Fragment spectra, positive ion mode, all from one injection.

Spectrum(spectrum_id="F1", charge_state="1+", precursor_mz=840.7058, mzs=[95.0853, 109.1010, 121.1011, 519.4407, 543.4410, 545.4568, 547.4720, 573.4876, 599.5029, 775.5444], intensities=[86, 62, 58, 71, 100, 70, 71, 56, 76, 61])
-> Lipid: TG 50:6 (C53H90O6, [M+NH4]+). Sum composition; the individual chains are not resolved. Eluted at 25.9 min.
Peak formulas, by exact mass: 599.5029 C39H67O4+; 573.4876 C37H65O4+; 547.4720 C35H63O4+; 545.4568 C35H61O4+; 543.4410 C35H59O4+; 519.4407 C33H59O4+; 121.1011 C9H13+; 109.1010 C8H13+; 95.0853 C7H11+

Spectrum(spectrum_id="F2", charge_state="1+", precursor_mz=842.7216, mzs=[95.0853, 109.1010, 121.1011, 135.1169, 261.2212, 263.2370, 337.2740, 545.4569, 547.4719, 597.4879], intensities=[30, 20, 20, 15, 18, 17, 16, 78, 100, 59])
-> triacylglycerol; TG 50:5; C53H92O6; [M+NH4]+. Eluted at 26.3 min.
Peak formulas, by exact mass: 597.4879 C39H65O4+; 547.4719 C35H63O4+; 545.4569 C35H61O4+; 337.2740 C21H37O3+; 263.2370 C18H31O+; 261.2212 C18H29O+; 135.1169 C10H15+; 121.1011 C9H13+; 109.1010 C8H13+; 95.0853 C7H11+

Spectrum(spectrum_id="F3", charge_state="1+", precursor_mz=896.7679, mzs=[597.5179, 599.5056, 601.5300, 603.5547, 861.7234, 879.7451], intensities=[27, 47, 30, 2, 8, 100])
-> triacylglycerol; TG 54:6; C57H98O6; [M+NH4]+. Only the total of carbons and double bonds is known. Eluted at 26.9 min.
Peak formulas, by exact mass: 879.7451 C57H99O6+ (loss of NH3)

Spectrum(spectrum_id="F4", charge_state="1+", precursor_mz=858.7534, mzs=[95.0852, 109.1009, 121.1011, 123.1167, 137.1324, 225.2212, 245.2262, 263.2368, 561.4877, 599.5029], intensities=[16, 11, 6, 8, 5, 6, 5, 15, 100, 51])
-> Level 3: TG 51:4 | C54H96O6 | [M+NH4]+. Eluted at 26.9 min.
Peak formulas, by exact mass: 599.5029 C39H67O4+; 561.4877 C36H65O4+; 263.2368 C18H31O+; 245.2262 C18H29+; 225.2212 C15H29O+; 137.1324 C10H17+; 123.1167 C9H15+; 121.1011 C9H13+; 109.1009 C8H13+; 95.0852 C7H11+

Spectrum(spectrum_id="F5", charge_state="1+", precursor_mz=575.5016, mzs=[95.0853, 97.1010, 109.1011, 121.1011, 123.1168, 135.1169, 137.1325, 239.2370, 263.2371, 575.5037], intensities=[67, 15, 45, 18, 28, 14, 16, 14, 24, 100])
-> Composition C37H67O4+; not identified further. Confidence 0.99. Eluted at 27.2 min.
Peak formulas, by exact mass: 575.5037 C37H67O4+ (precursor); 263.2371 C18H31O+; 239.2370 C16H31O+; 137.1325 C10H17+; 135.1169 C10H15+; 123.1168 C9H15+; 121.1011 C9H13+; 109.1011 C8H13+; 97.1010 C7H13+; 95.0853 C7H11+

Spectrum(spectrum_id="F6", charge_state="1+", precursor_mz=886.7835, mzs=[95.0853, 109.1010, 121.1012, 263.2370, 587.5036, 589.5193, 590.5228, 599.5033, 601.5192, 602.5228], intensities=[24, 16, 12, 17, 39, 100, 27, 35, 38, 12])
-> Level 3: TG 53:4 | C56H100O6 | [M+NH4]+. Eluted at 27.4 min.
Peak formulas, by exact mass: 601.5192 C39H69O4+; 599.5033 C39H67O4+; 589.5193 C38H69O4+; 587.5036 C38H67O4+; 263.2370 C18H31O+; 121.1012 C9H13+; 109.1010 C8H13+; 95.0853 C7H11+

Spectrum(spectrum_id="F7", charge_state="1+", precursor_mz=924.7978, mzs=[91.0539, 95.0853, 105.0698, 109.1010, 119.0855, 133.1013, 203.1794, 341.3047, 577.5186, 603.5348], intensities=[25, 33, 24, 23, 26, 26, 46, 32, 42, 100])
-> Level 3: TG 56:6 | C59H102O6 | [M+NH4]+. Eluted at 27.6 min.
Peak formulas, by exact mass: 603.5348 C39H71O4+; 577.5186 C37H69O4+; 341.3047 C21H41O3+; 203.1794 C15H23+; 133.1013 C10H13+; 119.0855 C9H11+; 109.1010 C8H13+; 105.0698 C8H9+; 95.0853 C7H11+; 91.0539 C7H7+

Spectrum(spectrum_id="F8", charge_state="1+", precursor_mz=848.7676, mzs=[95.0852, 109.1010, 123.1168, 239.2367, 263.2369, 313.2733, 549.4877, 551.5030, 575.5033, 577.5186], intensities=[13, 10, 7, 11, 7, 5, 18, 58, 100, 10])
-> triacylglycerol; TG 50:2; C53H98O6; [M+NH4]+. Eluted at 27.7 min.
Peak formulas, by exact mass: 577.5186 C37H69O4+; 575.5033 C37H67O4+; 551.5030 C35H67O4+; 549.4877 C35H65O4+; 313.2733 C19H37O3+; 263.2369 C18H31O+; 239.2367 C16H31O+; 123.1168 C9H15+; 109.1010 C8H13+; 95.0852 C7H11+

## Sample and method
Organism: Homo sapiens
Mass spectrometer: LTQ Velos ETD
Clinical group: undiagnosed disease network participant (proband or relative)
Material: blood plasma
Method: LC-MS/MS lipidomics positive mode
Project: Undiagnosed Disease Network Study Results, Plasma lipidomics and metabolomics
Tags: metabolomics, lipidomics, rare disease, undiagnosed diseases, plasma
